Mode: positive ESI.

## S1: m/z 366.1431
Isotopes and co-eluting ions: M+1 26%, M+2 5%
84.0443 (5, C4H6NO+), 96.0445 (11, C5H6NO+), 97.0286 (4, C5H5O2+), 98.0608 (9, C5H8NO+), 108.0448 (4), 109.0289 (5, C6H5O2+), 126.0555 (34, C6H8NO2+), 127.0392 (4, C6H7O3+), 138.0554 (100, C7H8NO2+), 139.0583 (8), 144.0660 (60, C6H10NO3+), 145.0691 (5), 150.0554 (3), 168.0655 (10, C8H10NO3+), 186.0769 (30, C8H12NO4+), 187.0818 (2), 204.0870 (7, C8H14NO5+)
Which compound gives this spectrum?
Neutral formula C14H25NO11 ([M+H-H2O]+); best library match Glycan Lacto-N-biose, SMILES CC(=O)NC1C(O)OC(CO)C(O)C1OC1OC(CO)C(O)C(O)C1O. A positional isomer or stereoisomer could give the same spectrum. (Organic oxygen compounds / Organooxygen compounds). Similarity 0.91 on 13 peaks. Eluted at 11.9 min.

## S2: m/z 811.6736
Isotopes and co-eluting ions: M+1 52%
184.0741 (100, C5H15NO4P+), 185.0769 (6), 811.6729 (9, C47H92N2O6P+ precursor)
Identity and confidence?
sphingomyelin; SM 42:3;O2; C47H91N2O6P; [M+H]+. Sum composition; the individual chains are not resolved. Eluted at 11.9 min.

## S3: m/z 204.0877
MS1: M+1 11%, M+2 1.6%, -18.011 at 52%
70.0275 (12), 77.0359 (18), 80.0490 (15, C5H6N+), 81.0336 (18, C5H5O+), 82.9977 (11, H3O5+), 84.0440 (100, C4H6NO+), 89.0382 (13, C7H5+), 96.0457 (20, C5H6NO+), 97.0263 (13), 98.0599 (15, C5H8NO+), 107.0552 (13), 109.0276 (24), 114.0582 (16), 126.0553 (24, C6H8NO2+), 138.0545 (13, C7H8NO2+), 144.0655 (12, C6H10NO3+), 174.0724 (12), 176.0799 (12)
Best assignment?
Composition C8H14NO5+; not identified further. Possibly formed in the source. Eluted at 11.9 min.

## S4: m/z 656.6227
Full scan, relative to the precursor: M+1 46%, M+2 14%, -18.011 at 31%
252.2712 (3), 264.2697 (15, C18H34N+), 265.2519 (4, C18H33O+), 282.2813 (46, C18H36NO+), 283.2844 (8), 300.2913 (15, C18H38NO2+), 301.2932 (4), 310.3162 (5), 396.4228 (3), 398.3684 (4), 602.5860 (8, C40H76NO2+), 620.6022 (24, C40H78NO3+), 621.6030 (9), 638.6110 (100, C40H80NO4+), 639.6147 (43), 640.6151 (13), 641.6240 (4), 656.6227 (22, C40H82NO5+ precursor)
What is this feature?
C40H82NO5+; most likely C40H81NO5 as [M+H]+. No structure assigned. Class: Sphingolipids. Eluted at 11.9 min.

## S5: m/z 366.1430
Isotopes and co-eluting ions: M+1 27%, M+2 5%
84.0442 (8, C4H6NO+), 96.0445 (13, C5H6NO+), 97.0283 (5, C5H5O2+), 98.0600 (12, C5H8NO+), 108.0446 (4), 109.0284 (3, C6H5O2+), 126.0554 (28, C6H8NO2+), 127.0387 (4, C6H7O3+), 127.0579 (2), 138.0553 (100, C7H8NO2+), 139.0587 (8), 144.0658 (66, C6H10NO3+), 145.0690 (6), 150.0548 (3), 168.0653 (8, C8H10NO3+), 186.0766 (30, C8H12NO4+), 187.0796 (3), 204.0874 (8, C8H14NO5+)
Best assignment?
C14H25NO11, seen as [M+H-H2O]+. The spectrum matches Glycan Lacto-N-biose, CC(=O)NC1C(O)OC(CO)C(O)C1OC1OC(CO)C(O)C(O)C1O (MSI level 2). Regioisomers cannot be ruled out by MS2. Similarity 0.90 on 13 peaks. Eluted at 12.0 min.

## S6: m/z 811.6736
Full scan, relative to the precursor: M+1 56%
184.0741 (100, C5H15NO4P+), 185.0770 (6), 811.6709 (8, C47H92N2O6P+ precursor)
What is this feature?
Fragments are those of a sphingomyelin. Mass fits SM 42:3;O2, C47H91N2O6P, as [M+H]+. Eluted at 12.0 min.

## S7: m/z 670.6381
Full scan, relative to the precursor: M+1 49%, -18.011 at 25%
264.2704 (22, C18H34N+), 265.2535 (9, C18H33O+), 265.2733 (5), 282.2806 (58, C18H36NO+), 283.2854 (16), 300.2921 (21, C18H38NO2+), 301.2927 (6), 370.3709 (5, C23H48NO2+), 616.6029 (6, C41H78NO2+), 634.6161 (16, C41H80NO3+), 635.6228 (8), 636.6029 (15), 652.6280 (100, C41H82NO4+), 653.6308 (50), 654.6048 (28, C40H80NO5+), 654.6345 (19), 655.6134 (16), 670.6357 (15, C41H84NO5+ precursor)
Which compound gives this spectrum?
C41H84NO5+; most likely C41H83NO5 as [M+H]+. No structure assigned. Eluted at 12.0 min.

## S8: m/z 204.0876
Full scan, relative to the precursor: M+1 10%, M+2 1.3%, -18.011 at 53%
70.0279 (14, C3H4NO+), 70.0663 (13, C4H8N+), 71.9517 (12), 80.0485 (17), 81.0330 (14, C5H5O+), 84.0439 (100, C4H6NO+), 96.0451 (43, C5H6NO+), 98.0589 (41), 105.0742 (11), 107.0845 (10), 108.0491 (39), 124.0390 (12, C6H6NO2+), 126.0564 (11, C6H8NO2+), 127.0589 (11), 133.1070 (13), 138.0549 (20, C7H8NO2+), 144.0700 (11), 145.0077 (10)
Annotation?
Composition C8H14NO5+; not identified further. Possibly formed in the source. Eluted at 12.0 min.

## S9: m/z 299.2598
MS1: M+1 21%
71.0847 (39, C5H11+), 79.0542 (24, C6H7+), 81.0696 (16, C6H9+), 85.1008 (25, C6H13+), 91.0534 (20), 93.0680 (18), 95.0497 (22, C6H7O+), 95.0851 (100, C7H11+), 98.9755 (30), 109.1011 (43, C8H13+), 111.0820 (25), 117.0710 (25, C9H9+), 121.1023 (48, C9H13+), 135.0796 (25), 135.1147 (18), 137.1309 (24), 171.0821 (29), 299.2606 (39, C18H35O3+ precursor)
Identity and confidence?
Composition C18H35O3+; not identified further. Eluted at 12.0 min.

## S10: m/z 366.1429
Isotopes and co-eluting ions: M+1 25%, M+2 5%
84.0437 (5, C4H6NO+), 96.0443 (13, C5H6NO+), 97.0288 (5, C5H5O2+), 98.0603 (8, C5H8NO+), 108.0452 (6), 109.0282 (4, C6H5O2+), 126.0554 (29, C6H8NO2+), 127.0390 (4, C6H7O3+), 138.0554 (100, C7H8NO2+), 139.0584 (8), 144.0659 (56, C6H10NO3+), 145.0694 (4), 168.0659 (8, C8H10NO3+), 186.0767 (29, C8H12NO4+), 187.0819 (3), 204.0874 (7, C8H14NO5+)
Annotation?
[M+H-H2O]+ of Glycan Lacto-N-biose (C14H25NO11); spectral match. CC(=O)NC1C(O)OC(CO)C(O)C1OC1OC(CO)C(O)C(O)C1O Stereochemistry is not determined. Class: Organic oxygen compounds > Organooxygen compounds. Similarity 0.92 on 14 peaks. Eluted at 12.0 min.

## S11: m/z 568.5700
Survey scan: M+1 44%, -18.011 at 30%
81.0691 (3), 95.0850 (6), 97.0998 (2), 109.1013 (4), 121.1013 (2), 135.1172 (3), 254.2887 (5), 266.2853 (18, C18H36N+), 267.2892 (3), 272.2986 (4), 284.2965 (53, C18H38NO+), 285.2989 (11), 302.3074 (5, C18H40NO2+), 532.5478 (5, C36H70NO+), 533.5533 (2), 550.5586 (100, C36H72NO2+), 551.5632 (47), 552.5675 (9)
Which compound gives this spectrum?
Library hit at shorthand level: Cer 36:0;O2 | C36H73NO3 | [M+H]+. Belongs to ceramide. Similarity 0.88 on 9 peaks. Eluted at 12.0 min.

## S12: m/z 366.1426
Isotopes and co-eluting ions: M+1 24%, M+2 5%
84.0441 (6, C4H6NO+), 96.0448 (11, C5H6NO+), 97.0286 (5, C5H5O2+), 97.0488 (2), 98.0601 (9, C5H8NO+), 108.0453 (4), 109.0286 (5, C6H5O2+), 126.0554 (27, C6H8NO2+), 127.0403 (6, C6H7O3+), 138.0553 (100, C7H8NO2+), 139.0581 (7), 144.0658 (58, C6H10NO3+), 145.0692 (4), 150.0551 (3), 168.0664 (9, C8H10NO3+), 186.0763 (32, C8H12NO4+), 187.0789 (3), 204.0874 (7, C8H14NO5+)
Annotation?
Putatively Glycan Lacto-N-biose (C14H25NO11, [M+H-H2O]+): CC(=O)NC1C(O)OC(CO)C(O)C1OC1OC(CO)C(O)C(O)C1O No standard was run, so an isomer is possible. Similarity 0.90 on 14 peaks. Eluted at 12.0 min.

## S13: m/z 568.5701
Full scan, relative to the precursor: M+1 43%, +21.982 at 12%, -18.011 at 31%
81.0694 (2), 95.0853 (4), 109.1012 (3), 123.1186 (2), 135.1169 (3), 149.1326 (2), 254.2878 (3), 266.2860 (18, C18H36N+), 267.2897 (3), 272.2978 (4), 284.2967 (53, C18H38NO+), 285.2996 (11), 302.3068 (6, C18H40NO2+), 532.5492 (5, C36H70NO+), 533.5514 (2), 550.5593 (100, C36H72NO2+), 551.5630 (44), 552.5649 (11)
Which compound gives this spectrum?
Cer 36:0;O2, C36H73NO3, [M+H]+ (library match). Sum composition; the individual chains are not resolved. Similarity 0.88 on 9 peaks. Eluted at 12.0 min.

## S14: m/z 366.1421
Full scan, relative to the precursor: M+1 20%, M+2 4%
84.0435 (6), 96.0443 (11, C5H6NO+), 97.0285 (7, C5H5O2+), 98.0606 (6, C5H8NO+), 108.0446 (6), 109.0284 (3, C6H5O2+), 126.0554 (32, C6H8NO2+), 127.0386 (3, C6H7O3+), 127.0604 (2), 138.0552 (100, C7H8NO2+), 139.0580 (9), 144.0661 (65, C6H10NO3+), 145.0701 (3), 150.0574 (5), 168.0660 (10, C8H10NO3+), 186.0767 (27, C8H12NO4+), 204.0870 (7, C8H14NO5+)
What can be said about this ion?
Glycan Lacto-N-biose, C14H25NO11, [M+H-H2O]+, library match (level 2). SMILES CC(=O)NC1C(O)OC(CO)C(O)C1OC1OC(CO)C(O)C(O)C1O Stereochemistry is not determined. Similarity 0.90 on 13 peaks. Eluted at 12.0 min.

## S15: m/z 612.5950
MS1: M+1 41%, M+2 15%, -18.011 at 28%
257.2290 (7, C19H29+), 264.2698 (11, C18H34N+), 266.2847 (5, C18H36N+), 274.2552 (7, C19H32N+), 282.2802 (11, C18H36NO+), 284.2962 (10, C18H38NO+), 300.2923 (10, C18H38NO2+), 301.2957 (3), 310.3122 (3), 312.3269 (4), 318.3027 (4, C18H40NO3+), 328.3213 (7, C20H42NO2+), 576.5736 (10, C38H74NO2+), 593.5755 (18), 594.5859 (100, C38H76NO3+), 595.5888 (38), 596.5929 (10), 612.5982 (12, C38H78NO4+ precursor)
Annotation?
[M+H]+ of Cer 38:0;O3, C38H77NO4. Eluted at 12.0 min.

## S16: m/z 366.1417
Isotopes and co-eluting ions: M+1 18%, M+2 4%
84.0447 (9, C4H6NO+), 96.0440 (12, C5H6NO+), 97.0294 (7, C5H5O2+), 98.0600 (9, C5H8NO+), 108.0444 (5), 109.0284 (4, C6H5O2+), 126.0555 (34, C6H8NO2+), 127.0396 (5, C6H7O3+), 138.0557 (100, C7H8NO2+), 139.0599 (9), 144.0661 (60, C6H10NO3+), 145.0682 (5), 150.0562 (5), 161.1358 (3), 168.0662 (8, C8H10NO3+), 186.0775 (27, C8H12NO4+), 187.0785 (5), 204.0885 (10, C8H14NO5+)
Identity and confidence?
Neutral formula C14H25NO11 ([M+H-H2O]+); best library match Glycan Lacto-N-biose, SMILES CC(=O)NC1C(O)OC(CO)C(O)C1OC1OC(CO)C(O)C(O)C1O. A positional isomer or stereoisomer could give the same spectrum. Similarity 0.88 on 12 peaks. Eluted at 12.1 min.

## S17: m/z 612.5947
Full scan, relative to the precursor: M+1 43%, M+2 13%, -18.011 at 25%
257.2277 (7, C19H29+), 264.2706 (11, C18H34N+), 266.2873 (9), 274.2544 (7, C19H32N+), 282.2810 (15, C18H36NO+), 283.2833 (4), 284.2958 (9, C18H38NO+), 292.2650 (5, C19H34NO+), 300.2919 (11, C18H38NO2+), 312.3256 (5, C20H42NO+), 318.3032 (4, C18H40NO3+), 328.3234 (7, C20H42NO2+), 576.5760 (8, C38H74NO2+), 593.5743 (14), 594.5852 (100, C38H76NO3+), 595.5887 (39), 596.5925 (10), 612.5882 (26, C38H78NO4+ precursor)
Best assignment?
[M+H]+ of Cer 38:0;O3, C38H77NO4. Eluted at 12.1 min.

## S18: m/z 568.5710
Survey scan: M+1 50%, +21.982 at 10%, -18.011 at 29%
95.0858 (3), 109.1022 (3), 135.1169 (2), 144.0814 (3), 254.2860 (2), 266.2860 (16, C18H36N+), 267.2894 (4), 272.2980 (4), 284.2965 (47, C18H38NO+), 285.2997 (10), 302.3070 (6, C18H40NO2+), 532.5474 (5, C36H70NO+), 533.5527 (2), 550.5596 (100, C36H72NO2+), 551.5626 (44), 552.5668 (9)
What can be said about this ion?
Cer 36:0;O2, C36H73NO3, [M+H]+ (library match). (ceramide). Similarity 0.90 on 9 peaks. Eluted at 12.1 min.

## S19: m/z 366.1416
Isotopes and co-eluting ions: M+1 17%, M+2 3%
84.0435 (4), 96.0446 (13, C5H6NO+), 97.0289 (8, C5H5O2+), 98.0600 (12, C5H8NO+), 108.0445 (6), 109.0278 (3, C6H5O2+), 126.0551 (29, C6H8NO2+), 127.0403 (3, C6H7O3+), 127.0601 (3), 138.0557 (100, C7H8NO2+), 139.0583 (12), 144.0655 (66, C6H10NO3+), 145.0687 (3), 150.0550 (3), 168.0665 (8, C8H10NO3+), 186.0768 (30, C8H12NO4+), 204.0891 (10)
What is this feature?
Glycan Lacto-N-biose, C14H25NO11, [M+H-H2O]+, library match (level 2). SMILES CC(=O)NC1C(O)OC(CO)C(O)C1OC1OC(CO)C(O)C(O)C1O Isomers are not excluded. (Organooxygen compounds). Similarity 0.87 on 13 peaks. Eluted at 12.1 min.

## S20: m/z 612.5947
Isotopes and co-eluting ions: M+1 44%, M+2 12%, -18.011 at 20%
257.2277 (5, C19H29+), 264.2699 (13, C18H34N+), 265.2529 (5, C18H33O+), 266.2856 (5, C18H36N+), 274.2537 (6, C19H32N+), 282.2804 (18, C18H36NO+), 284.2970 (8, C18H38NO+), 300.2915 (14, C18H38NO2+), 310.3119 (5, C20H40NO+), 312.3278 (6, C20H42NO+), 318.3019 (6, C18H40NO3+), 328.3238 (8, C20H42NO2+), 576.5761 (13, C38H74NO2+), 593.5738 (12), 594.5855 (100, C38H76NO3+), 595.5891 (44), 596.5934 (10), 612.5901 (19, C38H78NO4+ precursor)
Which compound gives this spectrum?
[M+H]+ of Cer 38:0;O3, C38H77NO4. Eluted at 12.1 min.

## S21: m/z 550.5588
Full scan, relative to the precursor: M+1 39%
81.0701 (2, C6H9+), 95.0866 (2, C7H11+), 114.0668 (10), 266.2841 (7, C18H36N+), 284.2974 (30, C18H38NO+), 285.2999 (6), 296.2947 (2, C19H38NO+), 487.4945 (2), 490.5352 (2, C34H68N+), 503.4840 (3), 506.5720 (6), 507.5739 (3), 531.5287 (2), 532.5116 (4), 532.5475 (3, C36H70NO+), 533.5326 (2, C36H69O2+), 533.5555 (2), 550.5586 (100, C36H72NO2+ precursor)
Identity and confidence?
Composition C36H72NO2+; not identified further. This ion alone may not settle the call. Eluted at 12.1 min.

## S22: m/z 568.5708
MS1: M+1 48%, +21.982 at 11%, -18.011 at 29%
95.0854 (4), 109.1015 (2), 123.1174 (2), 144.0812 (5), 254.2857 (3), 266.2861 (15, C18H36N+), 267.2896 (4), 272.2979 (4), 284.2965 (50, C18H38NO+), 285.2999 (10), 302.3062 (5, C18H40NO2+), 532.5493 (5, C36H70NO+), 550.5592 (100, C36H72NO2+), 551.5625 (44), 552.5666 (11)
Identity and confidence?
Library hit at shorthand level: Cer 36:0;O2 | C36H73NO3 | [M+H]+. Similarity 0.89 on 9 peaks. Eluted at 12.1 min.

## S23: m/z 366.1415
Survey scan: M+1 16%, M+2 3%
84.0432 (5), 96.0442 (10, C5H6NO+), 97.0286 (5, C5H5O2+), 98.0602 (12, C5H8NO+), 108.0467 (6), 109.0293 (7, C6H5O2+), 126.0557 (32, C6H8NO2+), 127.0413 (6), 127.0612 (4), 138.0552 (100, C7H8NO2+), 139.0603 (8), 144.0657 (55, C6H10NO3+), 145.0685 (4), 150.0545 (4), 168.0667 (10, C8H10NO3+), 186.0773 (25, C8H12NO4+), 187.0822 (5), 204.0880 (8, C8H14NO5+)
What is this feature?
[M+H-H2O]+ of C14H25NO11: Glycan Lacto-N-biose, CC(=O)NC1C(O)OC(CO)C(O)C1OC1OC(CO)C(O)C(O)C1O, or an isomer much like it. Eluted at 12.1 min.
Possible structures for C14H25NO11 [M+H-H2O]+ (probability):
Glycan Lacto-N-biose, CC(=O)NC1C(O)OC(CO)C(O)C1OC1OC(CO)C(O)C(O)C1O, p=0.20
Gal.beta.1-4GlcNAc, CC(=O)NC1C(O)OC(CO)C(OC2OC(CO)C(O)C(O)C2O)C1O, p=0.07
GlcNAcbeta1-3Galbeta, CC(=O)NC1C(OC2C(O)C(O)OC(CO)C2O)OC(CO)C(O)C1O, p=0.05
beta-Galp-(1->6)-GlcNAcp, CC(=O)NC1C(O)OC(COC2OC(CO)C(O)C(O)C2O)C(O)C1O, p=0.04
beta-GalNAc-(1->4)-Gal, CC(=O)NC1C(OC2C(CO)OC(O)C(O)C2O)OC(CO)C(O)C1O, p=0.04
none of these, p=0.60

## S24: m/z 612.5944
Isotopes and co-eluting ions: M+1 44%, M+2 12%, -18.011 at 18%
257.2277 (7, C19H29+), 264.2706 (15, C18H34N+), 274.2545 (10, C19H32N+), 282.2800 (21, C18H36NO+), 284.2949 (8, C18H38NO+), 292.3010 (6, C20H38N+), 300.2919 (18, C18H38NO2+), 310.3127 (8, C20H40NO+), 312.3294 (10), 318.3042 (6), 328.3235 (8, C20H42NO2+), 576.5753 (12, C38H74NO2+), 577.5810 (6), 593.5728 (9), 594.5855 (100, C38H76NO3+), 595.5889 (54), 596.5916 (10), 612.5880 (21, C38H78NO4+ precursor)
Identity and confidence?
[M+H]+ of Cer 38:0;O3, C38H77NO4. Eluted at 12.1 min.

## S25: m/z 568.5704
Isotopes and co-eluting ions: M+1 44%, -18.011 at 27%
95.0858 (4), 109.1018 (3), 135.1176 (2), 144.0814 (7), 254.2869 (3), 266.2852 (17, C18H36N+), 267.2885 (5), 272.2983 (4), 284.2962 (47, C18H38NO+), 285.2993 (11), 302.3079 (5, C18H40NO2+), 532.5487 (4, C36H70NO+), 533.5493 (3), 550.5588 (100, C36H72NO2+), 551.5621 (43), 552.5657 (10)
Annotation?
[M+H]+ of Cer 36:0;O2, C36H73NO3; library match, given at the level the spectrum supports. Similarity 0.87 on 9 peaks. Eluted at 12.1 min.

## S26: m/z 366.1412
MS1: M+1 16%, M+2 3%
84.0448 (9, C4H6NO+), 91.0533 (3), 96.0438 (6, C5H6NO+), 97.0283 (8, C5H5O2+), 98.0600 (11, C5H8NO+), 108.0445 (3), 126.0555 (31, C6H8NO2+), 127.0400 (6, C6H7O3+), 138.0553 (100, C7H8NO2+), 139.0593 (10), 144.0660 (52, C6H10NO3+), 145.0688 (5), 150.0538 (3), 161.1363 (4), 168.0671 (10, C8H10NO3+), 186.0768 (30, C8H12NO4+), 187.0821 (4), 204.0882 (9, C8H14NO5+)
Which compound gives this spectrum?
[M+H-H2O]+ of C14H25NO11: Glycan Lacto-N-biose, CC(=O)NC1C(O)OC(CO)C(O)C1OC1OC(CO)C(O)C(O)C1O, or an isomer much like it. Class: Organooxygen compounds. Eluted at 12.2 min.
Possible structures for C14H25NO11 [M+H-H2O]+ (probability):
Glycan Lacto-N-biose, CC(=O)NC1C(O)OC(CO)C(O)C1OC1OC(CO)C(O)C(O)C1O, p=0.20
Gal.beta.1-4GlcNAc, CC(=O)NC1C(O)OC(CO)C(OC2OC(CO)C(O)C(O)C2O)C1O, p=0.07
GlcNAcbeta1-3Galbeta, CC(=O)NC1C(OC2C(O)C(O)OC(CO)C2O)OC(CO)C(O)C1O, p=0.05
beta-Galp-(1->6)-GlcNAcp, CC(=O)NC1C(O)OC(COC2OC(CO)C(O)C(O)C2O)C(O)C1O, p=0.04
beta-GalNAc-(1->4)-Gal, CC(=O)NC1C(OC2C(CO)OC(O)C(O)C2O)OC(CO)C(O)C1O, p=0.04
none of these, p=0.60

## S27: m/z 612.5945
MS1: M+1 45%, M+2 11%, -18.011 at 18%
257.2286 (7, C19H29+), 264.2706 (16, C18H34N+), 274.2540 (9, C19H32N+), 282.2807 (25, C18H36NO+), 292.3027 (7, C20H38N+), 300.2909 (20, C18H38NO2+), 301.2946 (6), 310.3129 (10, C20H40NO+), 312.3275 (8, C20H42NO+), 318.3019 (7, C18H40NO3+), 328.3227 (11, C20H42NO2+), 576.5741 (13, C38H74NO2+), 577.5790 (6), 593.5736 (8), 594.5857 (100, C38H76NO3+), 595.5896 (45), 596.5911 (14), 612.5860 (19)
Identity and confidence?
[M+H]+ of Cer 38:0;O3, C38H77NO4. Eluted at 12.2 min.

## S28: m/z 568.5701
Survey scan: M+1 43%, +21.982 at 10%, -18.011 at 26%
95.0858 (4), 109.1017 (3), 135.1166 (2), 136.0763 (7), 144.0812 (12), 145.0841 (2), 266.2866 (19, C18H36N+), 267.2912 (5), 272.2967 (3), 284.2963 (49, C18H38NO+), 285.3006 (9), 302.3087 (5), 532.5492 (6, C36H70NO+), 533.5565 (3), 550.5594 (100, C36H72NO2+), 551.5634 (48), 552.5647 (10)
What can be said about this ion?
Lipid Cer 36:0;O2 (C36H73NO3, [M+H]+), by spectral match. Sum composition; the individual chains are not resolved. (ceramide). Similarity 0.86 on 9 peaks. Eluted at 12.2 min.

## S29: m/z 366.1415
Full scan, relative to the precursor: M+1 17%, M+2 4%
84.0439 (5, C4H6NO+), 96.0446 (14, C5H6NO+), 97.0282 (4, C5H5O2+), 98.0598 (12, C5H8NO+), 107.0860 (3), 109.0290 (3), 126.0548 (30, C6H8NO2+), 127.0378 (3), 127.0576 (3), 128.0580 (3), 133.1019 (3), 138.0551 (100, C7H8NO2+), 139.0584 (12), 144.0661 (54, C6H10NO3+), 147.1165 (6, C11H15+), 168.0654 (9, C8H10NO3+), 186.0778 (33, C8H12NO4+), 204.0894 (6)
Which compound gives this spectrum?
[M+H-H2O]+ of C14H25NO11: Glycan Lacto-N-biose, CC(=O)NC1C(O)OC(CO)C(O)C1OC1OC(CO)C(O)C(O)C1O, or an isomer much like it. Eluted at 12.2 min.
Possible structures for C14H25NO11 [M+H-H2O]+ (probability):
Glycan Lacto-N-biose, CC(=O)NC1C(O)OC(CO)C(O)C1OC1OC(CO)C(O)C(O)C1O, p=0.20
Gal.beta.1-4GlcNAc, CC(=O)NC1C(O)OC(CO)C(OC2OC(CO)C(O)C(O)C2O)C1O, p=0.07
GlcNAcbeta1-3Galbeta, CC(=O)NC1C(OC2C(O)C(O)OC(CO)C2O)OC(CO)C(O)C1O, p=0.05
beta-Galp-(1->6)-GlcNAcp, CC(=O)NC1C(O)OC(COC2OC(CO)C(O)C(O)C2O)C(O)C1O, p=0.04
beta-GalNAc-(1->4)-Gal, CC(=O)NC1C(OC2C(CO)OC(O)C(O)C2O)OC(CO)C(O)C1O, p=0.04
none of these, p=0.60

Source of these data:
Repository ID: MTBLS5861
